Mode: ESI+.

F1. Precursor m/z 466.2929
VERY STRONG [>50%] | 466.293 [C22H45NO7P+ (precursor)]; 325.275 [C20H37O3+]
STRONG [15-50%] | 448.287
MEDIUM [4-15%] | 294.278 [C19H36NO+]
WEAK [<4%] | 448.255; 405.243; 393.231; 251.233; 195.035; 184.073; 88.078
Interpretation: Level 3: LPE 17:1 | C22H44NO7P | [M+H]+. Retention time: 1.5 min.

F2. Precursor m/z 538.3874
VERY STRONG [>50%] | 538.387 [C27H57NO7P+ (precursor)]
STRONG [15-50%] | 359.316 [C21H43O4+]; 341.305 [C21H41O3+]; 184.073 [C5H15NO4P+]
MEDIUM [4-15%] | 520.373 [C27H55NO6P+ (H2O lost)]; 283.263 [C18H35O2+]
WEAK [<4%] | 521.375; 503.367; 497.281; 429.319; 404.216; 267.270 [C18H35O+]; 195.036; 104.107 [C5H14NO+]
Interpretation: Fragments are those of a lysophosphatidylcholine. Mass fits LPC 19:0, C27H56NO7P, as [M+H]+. Branching and the place of the chain on the backbone are not determined. Retention time: 2.9 min.

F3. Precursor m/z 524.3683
VERY STRONG [>50%] | 524.367 [C26H55NO7P+ (precursor)]
STRONG [15-50%] | 506.364 [C26H53NO6P+ (H2O lost)]; 383.353 [C24H47O3+]; 339.290 [C21H39O3+]
MEDIUM [4-15%] | 463.322 [C24H48O6P+ (C2H7NO lost)]; 184.073 [C5H15NO4P+]
WEAK [<4%] | 506.287; 466.371; 423.313; 419.265; 381.290; 352.361; 125.005; 104.108 [C5H14NO+]
Interpretation: Composition C26H55NO7P+; not identified further. Class: Glycerophospholipids. (p = 0.97). Retention time: 4.0 min.

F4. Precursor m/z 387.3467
VERY STRONG [>50%] | 369.335 [C23H45O3+ (H2O lost)]
STRONG [15-50%] | 387.346 [C23H47O4+ (precursor)]; 295.302 [C20H39O+ (C3H8O3 lost)]
MEDIUM [4-15%] | 370.136; 313.310 [C20H41O2+ (C3H6O2 lost)]
WEAK [<4%] | 137.132; 125.132; 123.116; 109.101; 95.085; 85.104; 83.087; 71.087; 57.073
Interpretation: Composition C23H47O4+; not identified further. Class: Glycerolipids. (p = 1.00). Retention time: 4.7 min.

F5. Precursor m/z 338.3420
VERY STRONG [>50%] | 338.342 [C22H44NO+ (precursor)]
STRONG [15-50%] | 321.316 [C22H41O+ (NH3 lost)]; 303.305 [C22H39+ (H2O + NH3 lost)]
MEDIUM [4-15%] | 163.148 [C12H19+]; 149.132 [C11H17+]; 135.117 [C10H15+]; 121.102 [C9H13+]; 97.102 [C7H13+]; 95.087 [C7H11+]; 83.087 [C6H11+]; 81.071 [C6H9+]; 69.072; 57.072; 55.057
Interpretation: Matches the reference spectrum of FA 22:1 amide: C22H43NO, ion [M+H]+. (fatty acid amide). Retention time: 4.5 min.

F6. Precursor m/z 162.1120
VERY STRONG [>50%] | 162.112 [C7H16NO3+ (precursor)]
MEDIUM [4-15%] | 103.039 [C4H7O3+ (C3H9N lost)]; 102.091 [C5H12NO+ (C2H4O2 lost)]; 85.029 [C4H5O2+ (C3H11NO lost)]; 60.083; 58.067
WEAK [<4%] | 59.075; 57.035
Interpretation: Composition C7H16NO3+; not identified further. (p = 1.00). Retention time: 0.4 min.

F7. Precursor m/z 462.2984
VERY STRONG [>50%] | 462.297 [C23H45NO6P+ (precursor)]
STRONG [15-50%] | 444.287 [C23H43NO5P+ (H2O lost)]; 308.295 [C20H38NO+]; 290.285 [C20H36N+]
MEDIUM [4-15%] | 388.261 [C20H39NO4P+ (C3H6O2 lost)]
WEAK [<4%] | 282.278; 247.243; 198.051; 173.021; 155.010 [C3H8O5P+]; 142.027 [C2H9NO4P+]; 135.118 [C10H15+]; 121.102 [C9H13+]; 81.072
Interpretation: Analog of LPE O-18:2; mass difference -2.0157, -H2. Ion C23H45NO6P+, neutral C23H44NO6P. Probably two fewer hydrogens (one more ring or double bond); the site is not known. The scaffold is a hypothesis. Retention time: 1.7 min.

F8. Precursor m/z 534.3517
VERY STRONG [>50%] | 534.356 [C27H53NO7P+ (precursor)]
STRONG [15-50%] | 516.341; 393.338 [C25H45O3+]
WEAK [<4%] | 517.226; 475.305; 474.295; 473.297; 466.322; 397.043; 362.337; 216.079; 195.033; 184.071; 119.082
Interpretation: Fragments are those of a lysophosphatidylethanolamine. Mass fits LPE 22:2, C27H52NO7P, as [M+H]+. Retention time: 3.0 min.

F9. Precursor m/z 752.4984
VERY STRONG [>50%] | 654.532 [C38H72NO7+ (H2O4S lost)]
STRONG [15-50%] | 672.540 [C38H74NO8+ (SO3 lost)]; 492.476 [C32H62NO2+]; 264.269 [C18H34N+]
MEDIUM [4-15%] | 734.491 [C38H72NO10S+ (H2O lost)]
WEAK [<4%] | 652.415; 567.495; 474.477; 379.337; 252.271
Interpretation: Ion C38H74NO11S+, likely [M+H]+ of C38H73NO11S; structure open. (p = 0.94). Retention time: 4.3 min.

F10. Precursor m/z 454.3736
VERY STRONG [>50%] | 454.372 [C23H52NO7+ (precursor)]; 283.175 [C12H27O7+]
STRONG [15-50%] | 437.344 [C23H49O7+ (NH3 lost)]; 133.087 [C6H13O3+]
MEDIUM [4-15%] | 436.291; 393.245; 337.288; 282.280; 177.104; 149.023; 104.106; 100.110; 89.060 [C4H9O2+]
WEAK [<4%] | 239.154
Interpretation: Ion C23H52NO7+, likely [M+NH4]+ of C23H48O7; structure open. Class: Organooxygen compounds. (p = 0.93). Retention time: 1.4 min.
Candidates for C23H48O7 [M+NH4]+, with the chance of each: 0.39 CCCCCCCCCCCOCCOCCOCCOCCOCCOCCO | 0.03 CCCCCCCCCC(C)OCCOCCOCCOCCOCCOCCO (in silico) | 0.58 none of these

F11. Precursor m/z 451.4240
VERY STRONG [>50%] | 451.429 [C28H55N2O2+ (precursor)]; 352.321 [C22H42NO2+ (C6H13N lost)]
STRONG [15-50%] | 335.294 [C22H39O2+]; 100.113 [C6H14N+]
WEAK [<4%] | 347.193; 330.346; 317.287; 307.301; 279.236; 195.040; 83.089; 59.062
Interpretation: Formula only (level 4): C28H54N2O2, [M+H]+. Retention time: 2.1 min.

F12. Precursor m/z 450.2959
VERY STRONG [>50%] | 450.298 [C22H45NO6P+ (precursor)]
STRONG [15-50%] | 432.287 [C22H43NO5P+ (H2O lost)]; 296.296 [C19H38NO+]; 278.284 [C19H36N+]
MEDIUM [4-15%] | 391.273; 376.255
WEAK [<4%] | 390.276; 390.260; 173.022; 155.009 [C3H8O5P+]; 121.102; 109.106; 95.085 [C7H11+]; 85.031
Interpretation: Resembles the [M+H]+ spectrum of LPE O-16:1 (m/z 438.2979); the precursor differs by +C. Ion C22H45NO6P+, neutral C22H44NO6P. Treat the relationship as a lead only. Retention time: 1.9 min.

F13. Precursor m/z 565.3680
VERY STRONG [>50%] | 435.301 [C28H39N2O2+]
STRONG [15-50%] | 565.365 [C31H53N2O5S+ (precursor)]; 547.355 [C31H51N2O4S+ (H2O lost)]; 371.054
MEDIUM [4-15%] | 371.225 [C20H35O4S+]; 358.274 [C23H36NO2+]; 195.035; 149.074 [C5H13N2OS+]
WEAK [<4%] | 329.007; 261.125
Interpretation: Ion C31H53N2O5S+, likely [M+H]+ of C31H52N2O5S; structure open. (p = 0.92). Retention time: 2.6 min.

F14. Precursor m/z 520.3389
VERY STRONG [>50%] | 520.340 [C26H51NO7P+ (precursor)]
STRONG [15-50%] | 184.074 [C5H15NO4P+]
MEDIUM [4-15%] | 502.328 [C26H49NO6P+ (H2O lost)]; 104.108 [C5H14NO+]
WEAK [<4%] | 337.277; 258.110; 125.000 [C2H6O4P+]; 86.098
Interpretation: Level 3: LPC 18:2 | C26H50NO7P | [M+H]+. Retention time: 1.4 min.

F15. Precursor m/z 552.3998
VERY STRONG [>50%] | 552.401 [C28H59NO7P+ (precursor)]; 411.383 [C26H51O3+]
STRONG [15-50%] | 534.390 [C28H57NO6P+ (H2O lost)]
MEDIUM [4-15%] | 491.347 [C26H52O6P+ (C2H7NO lost)]; 380.392 [C25H50NO+]
WEAK [<4%] | 184.073
Interpretation: Fragments are those of a lysophosphatidylethanolamine. Mass fits LPE 23:0, C28H58NO7P, as [M+H]+. Retention time: 4.9 min.

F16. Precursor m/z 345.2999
VERY STRONG [>50%] | 327.290 [C20H39O3+ (H2O lost)]
STRONG [15-50%] | 345.300 [C20H41O4+ (precursor)]; 253.252 [C17H33O+ (C3H8O3 lost)]
MEDIUM [4-15%] | 328.080; 271.263 [C17H35O2+ (C3H6O2 lost)]; 95.085 [C7H11+]; 71.088; 57.072
WEAK [<4%] | 328.107; 235.241; 97.102; 85.102; 81.070; 67.057
Interpretation: Composition C20H41O4+; not identified further. Class: Glycerolipids. (p = 1.00). Retention time: 3.2 min.

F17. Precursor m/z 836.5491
VERY STRONG [>50%] | 385.272; 337.273 [C21H37O3+]
STRONG [15-50%] | 836.543 [C46H79NO10P+ (precursor)]; 819.512 [C46H76O10P+ (NH3 lost)]; 801.499; 361.272 [C23H37O3+]
MEDIUM [4-15%] | 819.475; 647.499
WEAK [<4%] | 269.227
Interpretation: Best ion formula, uncertain: C46H79NO10P+. Retention time: 4.6 min.

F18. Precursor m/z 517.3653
VERY STRONG [>50%] | 499.354 [C27H51N2O4S+ (H2O lost)]; 387.302
STRONG [15-50%] | 517.368 [C27H53N2O5S+ (precursor)]; 310.274 [C19H36NO2+]; 232.984
MEDIUM [4-15%] | 323.225 [C16H35O4S+]; 239.239 [C16H31O+]; 149.074 [C5H13N2OS+]; 148.887; 132.044 [C8H6NO+]
WEAK [<4%] | 261.126; 250.994; 146.871
Interpretation: Ion C27H53N2O5S+, likely [M+H]+ of C27H52N2O5S; structure open. Class: Fatty Acyls. (p = 0.93). Retention time: 3.2 min.
Candidates for C27H52N2O5S [M+H]+, with the chance of each: 0.17 CCCCCCCCCCCCCCCC(=O)SCCNC(=O)CCNC(=O)C(O)C(C)(C)CO (in silico) | 0.83 none of these

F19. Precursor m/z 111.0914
VERY STRONG [>50%] | 111.092 [C6H11N2+ (precursor)]
STRONG [15-50%] | 96.069; 81.045 [C4H5N2+ (C2H6 lost)]
MEDIUM [4-15%] | 96.078; 95.058; 94.065 [C6H8N+ (NH3 lost)]; 70.072; 70.065 [C4H8N+ (C2H3N lost)]
WEAK [<4%] | 95.068; 83.068; 83.061 [C4H7N2+ (C2H4 lost)]; 56.051
Interpretation: Composition C6H11N2+; not identified further. (p = 1.00). Retention time: 0.1 min.

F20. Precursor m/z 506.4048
VERY STRONG [>50%] | 506.408 [C27H56NO7+ (precursor)]; 397.329 [C24H45O4+]; 341.305 [C21H41O3+]
STRONG [15-50%] | 489.370; 471.365 [C27H51O6+ (H2O + NH3 lost)]; 359.318 [C21H43O4+]; 355.282
MEDIUM [4-15%] | 489.385; 312.320; 267.264; 131.069 [C6H11O3+]; 113.058
WEAK [<4%] | 355.307; 97.103
Interpretation: Ion C27H56NO7+, likely [M+NH4]+ of C27H52O7; structure open. (p = 0.98). Retention time: 3.6 min.

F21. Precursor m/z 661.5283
VERY STRONG [>50%] | 661.525 [C36H74N2O6P+ (precursor)]
STRONG [15-50%] | 184.073 [C5H15NO4P+]
WEAK [<4%] | 659.380; 489.347; 124.999
Interpretation: [M+H]+ of SM 31:1;O2, C36H73N2O6P (rule-based lipid annotation). Retention time: 4.8 min.

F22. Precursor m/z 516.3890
VERY STRONG [>50%] | 516.388 [C28H54NO7+ (precursor)]; 499.364 [C28H51O7+ (NH3 lost)]
STRONG [15-50%] | 359.203
MEDIUM [4-15%] | 457.261; 315.181 [C16H27O6+]; 305.251; 165.091 [C10H13O2+]; 133.087
WEAK [<4%] | 393.304; 261.220 [C18H29O+]; 177.114; 121.063; 89.061; 71.086
Interpretation: Ion C28H54NO7+, likely [M+NH4]+ of C28H50O7; structure open. (p = 0.94). Retention time: 1.8 min.
Candidates for C28H50O7 [M+NH4]+, with the chance of each: 0.08 CCCCCCCCCCc1ccc(OCCOCCOCCOCCOCCOCCO)cc1 | 0.03 CCCCCCCC(C)(C)c1ccc(OCCOCCOCCOCCOCCOCCO)cc1 (in silico) | 0.89 none of these

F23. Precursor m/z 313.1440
VERY STRONG [>50%] | 149.023 [C8H5O3+]; 91.055 [C7H7+]
STRONG [15-50%] | 313.144 [C19H21O4+ (precursor)]; 205.086 [C12H13O3+]
WEAK [<4%] | 296.227; 240.163; 239.066; 121.033; 119.087; 65.040
Interpretation: Composition C19H21O4+; not identified further. May be an in-source fragment. (p = 1.00). Retention time: 1.1 min.

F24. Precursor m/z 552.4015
VERY STRONG [>50%] | 552.401 [C28H59NO7P+ (precursor)]
STRONG [15-50%] | 184.074 [C5H15NO4P+]
MEDIUM [4-15%] | 534.390 [C28H57NO6P+ (H2O lost)]; 104.108 [C5H14NO+]
WEAK [<4%] | 550.631; 369.334 [C23H45O3+]; 258.110; 125.001 [C2H6O4P+]; 86.097
Interpretation: Lipid: LPC 20:0 (C28H58NO7P, [M+H]+). Branching and the place of the chain on the backbone are not determined. Retention time: 3.4 min.

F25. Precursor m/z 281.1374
VERY STRONG [>50%] | 281.141 [C15H21O5+ (precursor)]; 135.080 [C9H11O+]
STRONG [15-50%] | 107.085 [C8H11+]; 69.035
MEDIUM [4-15%] | 264.145; 160.997; 147.067 [C6H11O4+]; 138.972; 136.977; 133.065 [C9H9O+]; 129.056; 100.978; 98.976; 85.031
Interpretation: Composition C15H21O5+; not identified further. (p = 0.99). Retention time: 0.5 min.

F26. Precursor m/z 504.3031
VERY STRONG [>50%] | 504.304 [C23H48NNaO7P+ (precursor)]; 461.262 [C21H43NaO7P+ (C2H5N lost)]
STRONG [15-50%] | 443.252 [C21H41NaO6P+ (C2H7NO lost)]
MEDIUM [4-15%] | 341.305 [C21H41O3+]
WEAK [<4%] | 381.296 [C21H42NaO4+]; 195.003 [C3H9NaO6P+]
Interpretation: C23H48NO7P, seen as [M+Na]+: LPE 18:0. Retention time: 2.5 min.

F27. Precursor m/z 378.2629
VERY STRONG [>50%] | 100.113 [C6H14N+]
STRONG [15-50%] | 378.265 [C22H36NO4+ (precursor)]; 279.093
MEDIUM [4-15%] | 361.209; 343.287; 257.969; 256.963; 255.977; 201.043; 185.080 [C9H13O4+]; 83.087
WEAK [<4%] | 259.156; 149.023; 55.056
Interpretation: Ion C22H36NO4+, likely [M+H]+ of C22H35NO4; structure open. Class: Benzene and substituted derivatives. (p = 0.92). Retention time: 1.2 min.

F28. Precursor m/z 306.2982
VERY STRONG [>50%] | 289.274 [C17H37O3+ (NH3 lost)]; 107.071 [C4H11O3+]
STRONG [15-50%] | 306.299 [C17H40NO3+ (precursor)]; 113.060; 89.061
WEAK [<4%] | 289.132; 219.176; 71.087; 57.072
Interpretation: Ion C17H40NO3+, likely [M+NH4]+ of C17H36O3; structure open. Class: Organooxygen compounds. (p = 0.95). Retention time: 2.4 min.
Candidates for C17H36O3 [M+NH4]+, with the chance of each: 0.44 2-(2-tridecoxyethoxy)ethanol, CCCCCCCCCCCCCOCCOCCO | 0.03 2-[2-(11-methyldodecoxy)ethoxy]ethanol, CC(C)CCCCCCCCCCOCCOCCO | 0.53 none of these

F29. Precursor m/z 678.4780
VERY STRONG [>50%] | 678.478 [C35H68NO11+ (precursor)]
STRONG [15-50%] | 661.453 [C35H65O11+ (NH3 lost)]
MEDIUM [4-15%] | 291.231 [C19H31O2+]
WEAK [<4%] | 535.313 [C26H47O11+]; 484.312 [C22H46NO10+]; 335.256 [C21H35O3+]; 273.218; 247.205 [C17H27O+]; 221.138 [C10H21O5+]; 177.110; 147.081; 133.087 [C6H13O3+]; 100.113; 89.061 [C4H9O2+]
Interpretation: Ion C35H68NO11+, likely [M+NH4]+ of C35H64O11; structure open. (p = 0.99). Retention time: 1.5 min.
Candidates for C35H64O11 [M+NH4]+, with the chance of each: 0.49 CCCCCCCCCc1ccc(OCCOCCOCCOCCOCCOCCOCCOCCOCCOCCO)cc1 | 0.09 CCCCCCCCCc1ccccc1OCCOCCOCCOCCOCCOCCOCCOCCOCCOCCO | 0.04 CCC(C)CCC(CC)c1ccc(OCCOCCOCCOCCOCCOCCOCCOCCOCCOCCO)cc1 | 0.04 CC(C)C(C)CC(C)(C)c1ccc(OCCOCCOCCOCCOCCOCCOCCOCCOCCOCCO)cc1 | 0.34 none of these

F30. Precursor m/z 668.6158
VERY STRONG [>50%] | 310.310 [C20H40NO+]
MEDIUM [4-15%] | 668.618 [C41H82NO5+ (precursor)]; 489.838; 488.838; 474.414 [C27H56NO5+]; 341.303 [C21H41O3+]; 309.684; 275.275 [C20H35+]
WEAK [<4%] | 489.363; 377.263; 310.180; 309.183; 293.276
Interpretation: Composition C41H82NO5+; not identified further. (p = 0.98). Retention time: 3.7 min.

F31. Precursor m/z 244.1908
VERY STRONG [>50%] | 244.192 [C13H26NO3+ (precursor)]; 227.165 [C13H23O3+ (NH3 lost)]; 181.159 [C12H21O+ (CH5NO2 lost)]; 163.149 [C12H19+ (CH7NO3 lost)]
STRONG [15-50%] | 141.091 [C8H13O2+]; 121.102 [C9H13+]; 107.088; 97.101 [C7H13+]; 93.072; 83.086 [C6H11+]; 81.070 [C6H9+]; 67.056; 55.057
MEDIUM [4-15%] | 184.086
Interpretation: Composition C13H26NO3+; not identified further. (p = 1.00). Retention time: 3.3 min.

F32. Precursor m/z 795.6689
VERY STRONG [>50%] | 409.328 [C23H46NaO4+]
STRONG [15-50%] | 795.667 [C46H92NaO8+ (precursor)]; 483.353
MEDIUM [4-15%] | 778.634; 735.246; 622.316; 612.523; 610.473; 337.276 [C21H37O3+]
WEAK [<4%] | 778.542; 736.527; 700.264; 622.287; 175.134
Interpretation: Ion C46H92NaO8+, likely [2M+Na]+ of C23H46O4; structure open. This ion alone may not settle the call. (p = 0.91). Retention time: 4.8 min.

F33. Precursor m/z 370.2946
VERY STRONG [>50%] | 370.295 [C21H40NO4+ (precursor)]
STRONG [15-50%] | 85.030
MEDIUM [4-15%] | 311.222 [C18H31O4+ (C3H9N lost)]
WEAK [<4%] | 209.191 [C14H25O+]; 191.180 [C14H23+]; 144.102; 135.117; 121.101; 60.083
Interpretation: Lipid CAR 14:1 (C21H40NO4, [M]+), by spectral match. Double-bond position and branching are not determined. Retention time: 0.8 min.

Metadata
Organism: Mus musculus
Genotype: db/+ heterozygote
Strain: BKS (C57BLKS/J)
Time: 36 weeks of age
Method: QTOF positive mode
Treatment: high-fat diet (54% kcal lard)
Material: sciatic nerve
Title: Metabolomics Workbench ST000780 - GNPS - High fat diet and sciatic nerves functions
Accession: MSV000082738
